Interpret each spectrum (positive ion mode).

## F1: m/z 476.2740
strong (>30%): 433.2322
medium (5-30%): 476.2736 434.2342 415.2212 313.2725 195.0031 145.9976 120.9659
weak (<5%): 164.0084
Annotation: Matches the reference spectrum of LPE 16:0: C21H44NO7P, ion [M+Na]+. Branching and the place of the chain on the backbone are not determined. Eluted at 371 s.
Fragment ions: 145.9976 = C2H6NNaO3P+; 164.0084 = C2H8NNaO4P+; 195.0031 = C3H9NaO6P+; 313.2725 = C19H37O3+; 415.2212 = C19H37NaO6P+ (C2H7NO lost); 433.2322 = C19H39NaO7P+ (C2H5N lost); 476.2736 = C21H44NNaO7P+ (precursor)

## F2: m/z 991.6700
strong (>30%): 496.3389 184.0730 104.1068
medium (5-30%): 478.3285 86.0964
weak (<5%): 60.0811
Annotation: Composition C48H101N2O14P2+; not identified further. Class: Glycerophospholipids. Estimated probability 0.98. Eluted at 373 s.
Fragment ions: 60.0811 = C3H10N+; 86.0964 = C5H12N+; 104.1068 = C5H14NO+; 184.0730 = C5H15NO4P+; 478.3285 = C24H49NO6P+; 496.3389 = C24H51NO7P+

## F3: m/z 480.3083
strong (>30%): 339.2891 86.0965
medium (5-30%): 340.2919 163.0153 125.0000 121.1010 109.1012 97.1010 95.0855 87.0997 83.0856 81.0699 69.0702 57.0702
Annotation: Fragments are those of a lysophosphatidylethanolamine. Mass fits LPE 18:1, C23H46NO7P, as [M+H]+. Eluted at 372 s.
Fragment ions: 57.0702 = C4H9+; 69.0702 = C5H9+; 81.0699 = C6H9+; 83.0856 = C6H11+; 95.0855 = C7H11+; 97.1010 = C7H13+; 109.1012 = C8H13+; 121.1010 = C9H13+; 163.0153 = C5H8O4P+; 339.2891 = C21H39O3+

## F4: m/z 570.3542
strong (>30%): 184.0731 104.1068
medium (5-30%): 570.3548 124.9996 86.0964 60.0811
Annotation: lysophosphatidylcholine; LPC 22:5; C30H52NO7P; [M+H]+. Double-bond position and branching are not determined. Eluted at 371 s.
Fragment ions: 60.0811 = C3H10N+; 86.0964 = C5H12N+; 104.1068 = C5H14NO+; 124.9996 = C2H6O4P+; 184.0731 = C5H15NO4P+; 570.3548 = C30H53NO7P+ (precursor)

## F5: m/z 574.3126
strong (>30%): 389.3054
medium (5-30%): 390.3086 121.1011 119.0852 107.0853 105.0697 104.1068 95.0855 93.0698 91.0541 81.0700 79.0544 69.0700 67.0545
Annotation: Composition C28H49NO9P+; not identified further. Estimated probability 0.99. Eluted at 377 s.
Fragment ions: 67.0545 = C5H7+; 69.0700 = C5H9+; 79.0544 = C6H7+; 81.0700 = C6H9+; 91.0541 = C7H7+; 93.0698 = C7H9+; 95.0855 = C7H11+; 104.1068 = C5H14NO+; 105.0697 = C8H9+; 107.0853 = C8H11+; 119.0852 = C9H11+; 121.1011 = C9H13+; 389.3054 = C25H41O3+

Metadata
Organism: Mus musculus
Instrument: Q Exactive
Preparation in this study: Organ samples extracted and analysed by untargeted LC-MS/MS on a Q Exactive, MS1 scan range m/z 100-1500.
Sample: sex: female; material: liver
Project: ABX 3D Mouse Plates 22-28
Repository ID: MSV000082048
